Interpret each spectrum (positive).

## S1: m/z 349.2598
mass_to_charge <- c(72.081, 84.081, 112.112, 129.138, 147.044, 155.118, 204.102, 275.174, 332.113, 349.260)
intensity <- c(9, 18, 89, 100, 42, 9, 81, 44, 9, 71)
ann <- c("C4H10N+", "C5H10N+", "C7H14N+", "C7H17N2+", "C9H7O2+", "C8H15N2O+ (C11H18N2O lost)", "C12H14NO2+ (C7H19N3 lost)", "C16H23N2O2+ (C3H10N2 lost)", NA, "C19H33N4O2+ precursor")
Result: C19H33N4O2+; most likely C19H32N4O2 as [M+H]+. No structure assigned. Estimated probability 0.97. RT 119 s.
Possible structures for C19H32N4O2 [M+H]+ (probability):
19% NCCCNCCCCNCCCNC(=O)C=Cc1ccc(O)cc1 (in silico)
13% NCCCNCCCCNCCCNC(=O)C=Cc1cccc(O)c1
68% not listed

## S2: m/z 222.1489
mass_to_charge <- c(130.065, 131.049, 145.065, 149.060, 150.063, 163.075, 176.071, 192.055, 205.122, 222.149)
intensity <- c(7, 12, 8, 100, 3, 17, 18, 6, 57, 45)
ann <- c(NA, NA, "C10H9O+ (C3H11NO lost)", "C9H9O2+ (C4H11N lost)", NA, "C10H11O2+ (C3H9N lost)", NA, NA, "C13H17O2+ (NH3 lost)", "C13H20NO2+ precursor")
Result: Composition C13H20NO2+; not identified further. Estimated probability 1.00. RT 99 s.

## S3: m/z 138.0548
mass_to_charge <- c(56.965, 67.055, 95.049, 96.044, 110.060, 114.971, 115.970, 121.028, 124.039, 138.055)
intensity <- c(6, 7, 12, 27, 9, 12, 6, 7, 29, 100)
ann <- c(NA, "C5H7+ (C2HNO2 lost)", "C6H7O+ (HNCO lost)", "C5H6NO+ (C2H2O lost)", "C6H8NO+ (CO lost)", NA, NA, "C7H5O2+ (NH3 lost)", "C6H6NO2+ (CH2 lost)", "C7H8NO2+ precursor")
Result: Composition C7H8NO2+; not identified further. Estimated probability 1.00. RT 91 s.

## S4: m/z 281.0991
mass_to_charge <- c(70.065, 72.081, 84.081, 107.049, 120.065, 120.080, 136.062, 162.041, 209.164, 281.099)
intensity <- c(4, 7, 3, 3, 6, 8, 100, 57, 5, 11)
ann <- c(NA, "C4H10N+", NA, NA, "C4H10NO3+ (C6H3N5O lost)", NA, "C5H6N5+ (C5H7NO4 lost)", "C6H4N5O+ (C4H9NO3 lost)", NA, "C10H13N6O4+ precursor")
Result: C10H13N6O4+; most likely C10H12N6O4 as [M+H]+. No structure assigned. Estimated probability 0.98. RT 117 s.
Possible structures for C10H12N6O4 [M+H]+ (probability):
45% 3-hydroxy-2-(7H-purin-6-ylcarbamoylamino)butanoic acid, CC(O)C(NC(=O)Nc1ncnc2nc[nH]c12)C(=O)O
55% not listed

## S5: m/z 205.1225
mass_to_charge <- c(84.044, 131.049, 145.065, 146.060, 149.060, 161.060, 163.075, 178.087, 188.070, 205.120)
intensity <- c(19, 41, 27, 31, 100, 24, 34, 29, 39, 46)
ann <- c(NA, "C9H7O+ (C4H10O lost)", "C10H9O+ (C3H8O lost)", NA, "C9H9O2+ (C4H8 lost)", "C10H9O2+ (C3H8 lost)", "C10H11O2+ (C3H6 lost)", NA, NA, "C13H17O2+ precursor")
Result: Composition C13H17O2+; not identified further. Estimated probability 0.99. RT 117 s.

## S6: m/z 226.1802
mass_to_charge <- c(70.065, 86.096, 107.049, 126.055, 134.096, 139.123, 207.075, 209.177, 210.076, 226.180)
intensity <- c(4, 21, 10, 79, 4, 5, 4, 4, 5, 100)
ann <- c("C4H8N+ (C9H16O2 lost)", "C5H12N+ (C8H12O2 lost)", "C7H7O+ (C6H17NO lost)", "C6H8NO2+ (C7H16 lost)", NA, NA, NA, NA, NA, "C13H24NO2+ precursor")
Result: C13H24NO2+; most likely C13H23NO2 as [M+H]+. No structure assigned. Estimated probability 0.70. RT 85 s.

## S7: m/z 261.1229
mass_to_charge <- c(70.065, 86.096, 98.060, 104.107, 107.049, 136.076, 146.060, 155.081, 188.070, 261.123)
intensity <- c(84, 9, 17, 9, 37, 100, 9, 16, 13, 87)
ann <- c("C4H8N+ pyrrolinium (proline/pyrrolidine immonium)", NA, "C5H8NO+ (C9H9NO2 lost)", NA, "C7H7O+ hydroxybenzyl", "C8H10NO+ tyrosine immonium", NA, "C7H11N2O2+ (C7H6O lost)", NA, "C14H17N2O3+ precursor")
Result: C14H16N2O3, seen as [M+H]+. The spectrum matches cyclo(tyrosyl-prolyl), O=C1C(Cc2ccc(O)cc2)N=C(O)C2CCCN12 (MSI level 2). Compound class: Carboxylic acids and derivatives. RT 88 s.

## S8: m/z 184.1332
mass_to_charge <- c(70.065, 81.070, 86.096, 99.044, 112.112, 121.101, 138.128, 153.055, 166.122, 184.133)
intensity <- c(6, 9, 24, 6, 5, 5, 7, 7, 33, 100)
ann <- c("C4H8N+ (C6H10O2 lost)", "C6H9+ (C4H9NO2 lost)", "C5H12N+ (C5H6O2 lost)", "C5H7O2+ (C5H11N lost)", "C7H14N+ (C3H4O2 lost)", "C9H13+ (CH5NO2 lost)", "C9H16N+ (CH2O2 lost)", NA, "C10H16NO+ (H2O lost)", "C10H18NO2+ precursor")
Result: Composition C10H18NO2+; not identified further. Estimated probability 0.99. RT 112 s.

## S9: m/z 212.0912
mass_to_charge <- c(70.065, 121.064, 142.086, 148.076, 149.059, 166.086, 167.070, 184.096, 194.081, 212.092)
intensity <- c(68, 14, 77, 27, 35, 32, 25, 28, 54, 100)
ann <- c("C4H8N+ (C6H6O4 lost)", "C8H9O+ (C2H5NO3 lost)", "C7H12NO2+ (C3H2O2 lost)", "C9H10NO+ (CH2O2 + H2O lost)", "C9H9O2+ (CH5NO2 lost)", "C9H12NO2+ (CH2O2 lost)", "C9H11O3+ (CH3NO lost)", "C9H14NO3+ (CO lost)", "C10H12NO3+ (H2O lost)", "C10H14NO4+ precursor")
Result: Composition C10H14NO4+; not identified further. Estimated probability 1.00. RT 103 s.

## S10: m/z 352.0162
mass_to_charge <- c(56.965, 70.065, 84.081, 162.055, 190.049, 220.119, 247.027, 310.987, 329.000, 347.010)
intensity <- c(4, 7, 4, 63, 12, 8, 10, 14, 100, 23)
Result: No annotation. RT 113 s.

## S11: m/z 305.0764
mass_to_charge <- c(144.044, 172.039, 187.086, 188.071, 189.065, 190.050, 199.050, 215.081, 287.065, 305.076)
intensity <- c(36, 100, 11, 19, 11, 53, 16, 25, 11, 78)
ann <- c("C9H6NO+ (C5H7NO5 lost)", "C10H6NO2+ (C4H7NO4 lost)", "C11H11N2O+ (C3H2O5 lost)", "C11H10NO2+ (C3H3NO4 lost)", "C10H9N2O2+ (C4H4O4 lost)", "C10H8NO3+ (C4H5NO3 lost)", "C11H7N2O2+ (C3H6O4 lost)", "C12H11N2O2+ (C2H2O4 lost)", NA, "C14H13N2O6+ precursor")
Result: C14H13N2O6+; most likely C14H12N2O6 as [M+H]+. No structure assigned. Likely class: Carboxylic acids and derivatives. Estimated probability 0.97. RT 107 s.
Possible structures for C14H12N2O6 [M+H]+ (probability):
14% 2-(2-oxo-1,2-dihydroquinoline-4-carboxamido)succinic acid, O=C(O)CC(NC(=O)c1cc(O)nc2ccccc12)C(=O)O
86% not listed

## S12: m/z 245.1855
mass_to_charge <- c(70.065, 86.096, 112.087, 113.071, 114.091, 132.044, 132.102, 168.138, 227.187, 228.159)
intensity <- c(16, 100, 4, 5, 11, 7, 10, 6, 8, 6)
ann <- c("C4H8N+ (C8H17NO3 lost)", "C5H12N+ (C7H13NO3 lost)", NA, "C5H9N2O+ (C7H16O2 lost)", "C6H12NO+ (C6H13NO2 lost)", NA, "C6H14NO2+ (C6H11NO lost)", "C10H18NO+ (C2H7NO2 lost)", NA, "C12H22NO3+ (NH3 lost)")
Result: C12H25N2O3+; most likely C12H24N2O3 as [M+H]+. No structure assigned. Likely class: Carboxylic acids and derivatives. Estimated probability 0.95. RT 120 s.
Possible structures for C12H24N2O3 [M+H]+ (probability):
15% 2-(6-aminohexanoylamino)-3-methylpentanoic acid, CCC(C)C(NC(=O)CCCCCN)C(=O)O
11% 2-(6-aminohexanoylamino)-4-methylpentanoic acid, CC(C)CC(NC(=O)CCCCCN)C(=O)O
3% Leucylleucine, CC(C)CC(N)C(=O)NC(CC(C)C)C(=O)O
71% not listed

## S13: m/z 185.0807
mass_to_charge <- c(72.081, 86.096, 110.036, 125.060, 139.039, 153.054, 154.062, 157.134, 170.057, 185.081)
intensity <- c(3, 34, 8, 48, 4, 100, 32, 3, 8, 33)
ann <- c(NA, NA, NA, "C7H9O2+ (C2H4O2 lost)", "C7H7O3+ (C2H6O lost)", "C8H9O3+ (CH4O lost)", "C8H10O3+•", NA, NA, "C9H13O4+ precursor")
Result: Level 2: 3,4,5-Trimethoxyphenol | C9H12O4 | [M+H]+ | COc1cc(O)cc(OC)c1OC Regioisomers cannot be ruled out by MS2. (Phenols). RT 119 s.

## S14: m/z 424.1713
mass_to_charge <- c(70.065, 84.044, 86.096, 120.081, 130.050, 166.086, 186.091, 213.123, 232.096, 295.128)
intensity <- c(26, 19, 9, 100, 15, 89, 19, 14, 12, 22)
ann <- c("C4H8N+", "C4H6NO+", "C5H12N+", "C8H10N+", "C5H8NO3+", "C9H12NO2+", "C12H12NO+", "C10H17N2O3+", "C13H14NO3+ (C6H12N2O5 lost)", "C14H19N2O5+ (C5H7NO3 lost)")
Result: C19H26N3O8+; most likely C19H25N3O8 as [M+H]+. No structure assigned. Likely class: Carboxylic acids and derivatives. Estimated probability 0.98. RT 124 s.
Possible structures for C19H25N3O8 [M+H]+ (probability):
17% NC(CCC(=O)NC(CCC(=O)NC(Cc1ccccc1)C(=O)O)C(=O)O)C(=O)O (in silico)
3% NC(CCC(=O)NC(CCC(=O)O)C(=O)NC(Cc1ccccc1)C(=O)O)C(=O)O (in silico)
80% not listed

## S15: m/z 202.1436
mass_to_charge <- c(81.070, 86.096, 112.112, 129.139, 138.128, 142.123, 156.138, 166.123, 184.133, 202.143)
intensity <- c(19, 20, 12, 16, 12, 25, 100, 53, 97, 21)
ann <- c("C6H9+ (C4H11NO3 lost)", "C5H12N+ (C5H8O3 lost)", "C7H14N+ (C3H6O3 lost)", NA, "C9H16N+ (CH2O2 + H2O lost)", "C8H16NO+ (C2H4O2 lost)", "C9H18NO+ (CH2O2 lost)", "C10H16NO+ (2 H2O lost)", "C10H18NO2+ (H2O lost)", "C10H20NO3+ precursor")
Result: C10H20NO3+; most likely C10H19NO3 as [M+H]+. No structure assigned. Likely class: Carboxylic acids and derivatives. Estimated probability 0.87. RT 108 s.

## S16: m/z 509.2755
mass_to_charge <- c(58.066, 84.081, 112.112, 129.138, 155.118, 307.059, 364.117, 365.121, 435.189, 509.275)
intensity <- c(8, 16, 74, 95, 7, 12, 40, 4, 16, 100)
ann <- c("C3H8N+", "C5H10N+", "C7H14N+", "C7H17N2+", "C8H15N2O+", "C18H11O5+", "C21H18NO5+ (C7H19N3 lost)", NA, NA, "C28H37N4O5+ precursor")
Result: C28H37N4O5+; most likely C28H36N4O5 as [M+H]+. No structure assigned. Estimated probability 0.96. RT 98 s.

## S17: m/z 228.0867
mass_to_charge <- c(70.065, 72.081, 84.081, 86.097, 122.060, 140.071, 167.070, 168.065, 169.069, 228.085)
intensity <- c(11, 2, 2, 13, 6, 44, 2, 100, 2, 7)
ann <- c("C4H8N+ (C6H6O5 lost)", NA, NA, NA, "C7H8NO+ (C3H6O4 lost)", "C7H10NO2+ (C3H4O3 lost)", NA, "C8H10NO3+ (C2H4O2 lost)", NA, "C10H14NO5+ precursor")
Result: Composition C10H14NO5+; not identified further. Estimated probability 0.97. RT 108 s.

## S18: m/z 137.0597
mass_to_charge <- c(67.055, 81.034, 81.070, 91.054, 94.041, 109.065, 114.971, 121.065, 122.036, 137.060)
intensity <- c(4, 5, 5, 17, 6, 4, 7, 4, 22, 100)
ann <- c("C5H7+ (C3H2O2 lost)", "C5H5O+ (C3H4O lost)", "C6H9+ (C2O2 lost)", "C7H7+ (CH2O2 lost)", "C6H6O+•", "C7H9O+ (CO lost)", NA, NA, "C7H6O2+•", "C8H9O2+ precursor")
Result: Composition C8H9O2+; not identified further. Estimated probability 1.00. RT 110 s.

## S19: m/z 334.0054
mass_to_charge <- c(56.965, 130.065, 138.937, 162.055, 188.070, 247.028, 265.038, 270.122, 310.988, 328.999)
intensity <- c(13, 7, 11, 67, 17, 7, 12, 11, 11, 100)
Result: No annotation. RT 113 s.

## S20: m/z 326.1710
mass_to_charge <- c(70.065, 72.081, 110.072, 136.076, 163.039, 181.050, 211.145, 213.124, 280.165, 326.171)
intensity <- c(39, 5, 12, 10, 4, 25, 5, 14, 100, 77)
ann <- c("C4H8N+", "C4H10N+", "C5H8N3+", "C8H10NO+ (C7H14N2O4 lost)", "C9H7O3+ (C6H17N3O2 lost)", "C9H9O4+ (C6H15N3O lost)", "C11H19N2O2+ (C4H5NO3 lost)", "C10H17N2O3+ (C5H7NO2 lost)", "C14H22N3O3+ (CH2O2 lost)", "C15H24N3O5+ precursor")
Result: Tentative composition C15H24N3O5+. Estimated probability 0.73. RT 106 s.

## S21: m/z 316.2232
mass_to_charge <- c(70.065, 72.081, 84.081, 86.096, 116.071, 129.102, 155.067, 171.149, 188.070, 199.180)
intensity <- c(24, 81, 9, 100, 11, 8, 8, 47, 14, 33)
ann <- c("C4H8N+", "C4H10N+", "C5H10N+", "C5H12N+", "C5H10NO2+", "C6H13N2O+ (C9H17NO3 lost)", NA, "C9H19N2O+ (C6H11NO3 lost)", NA, "C11H23N2O+ (C4H7NO3 lost)")
Result: C15H30N3O4+; most likely C15H29N3O4 as [M+H]+. No structure assigned. Estimated probability 0.97. RT 111 s.
Possible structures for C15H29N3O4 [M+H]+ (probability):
25% CC(C)C(N)C(=O)NC(C(=O)NC(C(=O)O)C(C)C)C(C)C
75% not listed

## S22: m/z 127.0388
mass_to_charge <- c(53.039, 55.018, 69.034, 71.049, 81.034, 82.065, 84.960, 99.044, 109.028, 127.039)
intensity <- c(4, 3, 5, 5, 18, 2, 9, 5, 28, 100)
ann <- c("C4H5+ (C2H2O3 lost)", "C3H3O+ (C3H4O2 lost)", "C4H5O+ (C2H2O2 lost)", "C4H7O+ (C2O2 lost)", "C5H5O+ (CH2O2 lost)", NA, NA, "C5H7O2+ (CO lost)", "C6H5O2+ (H2O lost)", "C6H7O3+ precursor")
Result: Composition C6H7O3+; not identified further. Estimated probability 1.00. RT 97 s.

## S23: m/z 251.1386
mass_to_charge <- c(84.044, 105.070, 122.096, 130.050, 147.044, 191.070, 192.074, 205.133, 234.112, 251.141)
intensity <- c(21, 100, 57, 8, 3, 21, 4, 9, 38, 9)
ann <- c("C4H6NO+ (C9H13NO2 lost)", "C8H9+ (C5H10N2O3 lost)", "C8H12N+ (C5H7NO3 lost)", "C5H8NO3+ (C8H11N lost)", NA, "C11H11O3+ (C2H8N2 lost)", NA, "C12H17N2O+ (CH2O2 lost)", "C13H16NO3+ (NH3 lost)", "C13H19N2O3+ precursor")
Result: C13H19N2O3+; most likely C13H18N2O3 as [M+H]+. No structure assigned. Likely class: Carboxylic acids and derivatives. Estimated probability 0.98. RT 118 s.
Possible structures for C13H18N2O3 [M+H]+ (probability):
23% 2-amino-5-oxo-5-(2-phenylethylamino)pentanoic acid, NC(CCC(=O)NCCc1ccccc1)C(=O)O (in silico)
77% not listed

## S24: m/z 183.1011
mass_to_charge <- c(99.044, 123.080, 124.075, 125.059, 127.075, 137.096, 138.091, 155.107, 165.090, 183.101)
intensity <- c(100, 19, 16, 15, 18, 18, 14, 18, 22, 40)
ann <- c("C5H7O2+ (C5H8O lost)", "C8H11O+ (C2H4O2 lost)", NA, "C7H9O2+ (C3H6O lost)", "C7H11O2+ (C3H4O lost)", "C9H13O+ (CH2O2 lost)", NA, "C9H15O2+ (CO lost)", "C10H13O2+ (H2O lost)", "C10H15O3+ precursor")
Result: Composition C10H15O3+; not identified further. Estimated probability 1.00. RT 88 s.

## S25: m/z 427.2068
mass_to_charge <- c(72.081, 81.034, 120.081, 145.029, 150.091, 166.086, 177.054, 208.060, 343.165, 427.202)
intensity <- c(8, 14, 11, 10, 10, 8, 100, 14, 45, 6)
ann <- c("C4H10N+", "C5H5O+", "C8H10N+", "C9H5O2+", "C9H12NO+", "C9H12NO2+", "C10H9O3+", "C10H10NO4+", "C19H23N2O4+ (CH8O4 lost)", NA)
Result: C20H31N2O8+; most likely C20H30N2O8 as [M+H]+. No structure assigned. Estimated probability 0.90. RT 107 s.
Possible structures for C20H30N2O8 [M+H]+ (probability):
18% COc1cc(C=CC(=O)NCCCCNCC(=O)C(O)C(O)C(O)CO)ccc1O (in silico)
82% not listed

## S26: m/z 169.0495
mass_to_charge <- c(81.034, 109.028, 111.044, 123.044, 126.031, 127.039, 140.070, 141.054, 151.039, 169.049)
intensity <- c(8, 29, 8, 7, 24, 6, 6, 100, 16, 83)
ann <- c("C5H5O+ (C3H4O3 lost)", "C6H5O2+ (C2H4O2 lost)", "C6H7O2+ (C2H2O2 lost)", "C7H7O2+ (CH2O2 lost)", "C6H6O3+•", "C6H7O3+ (C2H2O lost)", NA, "C7H9O3+ (CO lost)", "C8H7O3+ (H2O lost)", "C8H9O4+ precursor")
Result: Composition C8H9O4+; not identified further. Estimated probability 1.00. RT 105 s.

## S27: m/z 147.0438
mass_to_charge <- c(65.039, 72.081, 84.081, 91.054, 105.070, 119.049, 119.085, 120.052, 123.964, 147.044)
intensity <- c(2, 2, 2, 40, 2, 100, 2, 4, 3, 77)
ann <- c(NA, NA, NA, "C7H7+ (C2O2 lost)", NA, "C8H7O+ (CO lost)", NA, NA, NA, "C9H7O2+ precursor")
Result: Composition C9H7O2+; not identified further. Estimated probability 1.00. RT 97 s.

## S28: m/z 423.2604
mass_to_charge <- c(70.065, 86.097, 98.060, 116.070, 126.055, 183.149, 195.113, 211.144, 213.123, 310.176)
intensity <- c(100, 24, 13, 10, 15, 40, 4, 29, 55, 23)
ann <- c("C4H8N+", "C5H12N+", "C5H8NO+", "C5H10NO2+", "C6H8NO2+", "C10H19N2O+", "C10H15N2O2+", "C11H19N2O2+", "C10H17N2O3+", "C15H24N3O4+ (C6H11NO lost)")
Result: C21H35N4O5+; most likely C21H34N4O5 as [M+H]+. No structure assigned. Likely class: Polypeptides. Estimated probability 0.99. RT 108 s.
Possible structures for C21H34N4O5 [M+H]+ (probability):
12% CC(C)CC(N)C(=O)N1CCCC1C(=O)N1CCCC1C(=O)N1CCCC1C(=O)O (in silico)
9% CCC(C)C(N)C(=O)N1CCCC1C(=O)N1CCCC1C(=O)N1CCCC1C(=O)O (in silico)
79% not listed

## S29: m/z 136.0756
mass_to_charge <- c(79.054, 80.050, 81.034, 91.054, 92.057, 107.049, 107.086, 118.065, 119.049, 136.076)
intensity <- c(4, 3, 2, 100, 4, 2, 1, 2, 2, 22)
ann <- c(NA, NA, NA, "C7H7+ (CH3NO lost)", NA, NA, NA, NA, NA, "C8H10NO+ precursor")
Result: Composition C8H10NO+; not identified further. Estimated probability 1.00. RT 98 s.

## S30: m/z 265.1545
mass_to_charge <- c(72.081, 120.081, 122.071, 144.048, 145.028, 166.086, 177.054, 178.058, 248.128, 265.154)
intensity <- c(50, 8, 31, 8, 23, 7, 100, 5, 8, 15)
ann <- c("C4H10N+ (C10H11NO3 lost)", "C8H10N+ (C6H11NO3 lost)", NA, NA, "C9H5O2+ (C5H16N2O lost)", "C9H12NO2+ (C5H9NO lost)", "C10H9O3+ feruloyl acylium", NA, "C14H18NO3+ (NH3 lost)", "C14H21N2O3+ precursor")
Result: Feruloylputrescine, COc1cc(C=CC(=O)NCCCCN)ccc1O; C14H20N2O3, [M+H]+. No standard was run. Likely class: Cinnamic acids and derivatives. Estimated probability 0.91. RT 121 s.
Possible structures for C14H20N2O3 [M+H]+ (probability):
91% Feruloylputrescine, COc1cc(C=CC(=O)NCCCCN)ccc1O
9% not listed

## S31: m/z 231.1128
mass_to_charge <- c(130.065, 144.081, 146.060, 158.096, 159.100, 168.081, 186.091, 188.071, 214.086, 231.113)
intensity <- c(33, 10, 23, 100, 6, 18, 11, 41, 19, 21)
ann <- c("C9H8N+ indolylmethyl (quinolinium)", "C10H10N+ (C3H5NO2 lost)", "C9H8NO+ (C4H7NO lost)", "C11H12N+ (C2H3NO2 lost)", NA, "C12H10N+ (CH5NO2 lost)", NA, "C11H10NO2+ (C2H5N lost)", "C13H12NO2+ (NH3 lost)", "C13H15N2O2+ precursor")
Result: Level 2: Tetrahydroharman-3-carboxylic acid | C13H14N2O2 | [M+H]+ | c1ccc2[nH]c3c(c2c1)CC(C(=O)O)NC3C. Belongs to Harmala alkaloids. RT 112 s.

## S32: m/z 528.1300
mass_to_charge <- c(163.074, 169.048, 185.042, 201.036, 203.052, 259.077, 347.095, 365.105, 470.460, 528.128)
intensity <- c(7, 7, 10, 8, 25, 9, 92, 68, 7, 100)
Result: No annotation. RT 86 s.

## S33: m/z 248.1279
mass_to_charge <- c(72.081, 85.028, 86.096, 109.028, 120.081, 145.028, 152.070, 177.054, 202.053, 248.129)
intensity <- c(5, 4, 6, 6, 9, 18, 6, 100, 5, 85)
ann <- c("C4H10N+ (C10H8O3 lost)", NA, "C5H12N+ (C9H6O3 lost)", "C6H5O2+ (C8H13NO lost)", "C8H10N+ (C6H8O3 lost)", "C9H5O2+ (C5H13NO lost)", "C8H10NO2+ (C6H8O lost)", "C10H9O3+ (C4H9N lost)", NA, "C14H18NO3+ precursor")
Result: Composition C14H18NO3+; not identified further. Likely class: Cinnamic acids and derivatives. Estimated probability 0.99. RT 114 s.

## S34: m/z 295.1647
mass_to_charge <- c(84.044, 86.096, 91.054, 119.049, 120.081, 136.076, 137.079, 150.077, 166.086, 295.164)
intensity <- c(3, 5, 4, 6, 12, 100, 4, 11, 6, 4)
ann <- c("C4H6NO+", "C5H12N+", "C7H7+", "C8H7O+ (C7H16N2O3 lost)", "C8H10N+ (C7H13NO4 lost)", "C8H10NO+ (C7H13NO3 lost)", NA, NA, "C9H12NO2+ (C6H11NO2 lost)", "C15H23N2O4+ precursor")
Result: H-Tyr-Leu-OH, C15H22N2O4, [M+H]+, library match (level 2). SMILES c1cc(O)ccc1CC(N)C(=O)NC(CC(C)C)C(=O)O A positional isomer or stereoisomer could give the same spectrum. (Organic acids and derivatives / Carboxylic acids and derivatives). RT 118 s.

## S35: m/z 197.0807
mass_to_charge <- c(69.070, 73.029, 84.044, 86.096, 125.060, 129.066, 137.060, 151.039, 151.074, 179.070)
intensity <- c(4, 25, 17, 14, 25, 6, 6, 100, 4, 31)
ann <- c("C5H9+ (C5H4O4 lost)", "C3H5O2+ (C7H8O2 lost)", NA, NA, "C7H9O2+ (C3H4O2 lost)", NA, "C8H9O2+ (C2H4O2 lost)", "C8H7O3+ (C2H6O lost)", "C9H11O2+ (CH2O2 lost)", "C10H11O3+ (H2O lost)")
Result: Best formula C10H12O4 as [M+H]+; not identified further. RT 124 s.

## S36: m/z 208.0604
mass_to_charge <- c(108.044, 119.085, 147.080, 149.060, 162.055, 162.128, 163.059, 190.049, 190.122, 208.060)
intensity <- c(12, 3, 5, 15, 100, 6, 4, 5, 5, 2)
ann <- c("C6H6NO+ (C4H4O3 lost)", NA, NA, "C9H9O2+ (CHNO2 lost)", "C9H8NO2+ (CH2O2 lost)", NA, NA, "C10H8NO3+ (H2O lost)", NA, "C10H10NO4+ precursor")
Result: C10H10NO4+; most likely C10H9NO4 as [M+H]+. No structure assigned. Estimated probability 0.88. RT 105 s.

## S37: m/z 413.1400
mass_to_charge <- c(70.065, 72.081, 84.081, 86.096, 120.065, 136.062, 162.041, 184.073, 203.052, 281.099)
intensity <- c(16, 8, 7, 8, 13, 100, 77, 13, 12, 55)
ann <- c(NA, NA, NA, NA, "C4H10NO3+", "C5H6N5+", "C6H4N5O+", NA, NA, "C10H13N6O4+ (C5H8O4 lost)")
Result: Formula C15H20N6O8, ion [M+H]+. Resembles N6-Threonylcarbamoyladenosine (C(C)(O)C(NC(=O)Nc1ncnc2c1ncn2C1OC(CO)C(O)C1O)C(=O)O) but not peak for peak; possibly an isomer. (Nucleosides, nucleotides, and analogues > Purine nucleosides). RT 118 s.

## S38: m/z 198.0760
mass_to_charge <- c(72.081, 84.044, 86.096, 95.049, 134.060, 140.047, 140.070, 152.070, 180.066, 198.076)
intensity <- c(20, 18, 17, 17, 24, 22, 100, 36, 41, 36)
ann <- c(NA, "C4H6NO+ (C5H6O3 lost)", NA, "C6H7O+ (C3H5NO3 lost)", "C8H8NO+ (CH2O2 + H2O lost)", "C7H8O3+•", "C7H10NO2+ (C2H2O2 lost)", "C8H10NO2+ (CH2O2 lost)", "C9H10NO3+ (H2O lost)", "C9H12NO4+ precursor")
Result: C9H12NO4+; most likely C9H11NO4 as [M+H]+. No structure assigned. Estimated probability 0.78. RT 104 s.

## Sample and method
Source given for the study: C57BL/6N
MS platform: Q Exactive
Time: post stress
Method: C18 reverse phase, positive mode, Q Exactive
Latitude and longitude as deposited: 42.06 N, 87.67 W
Extract: methanol-water (1:1)
Material: control food
Project: ONR Primary - Stool
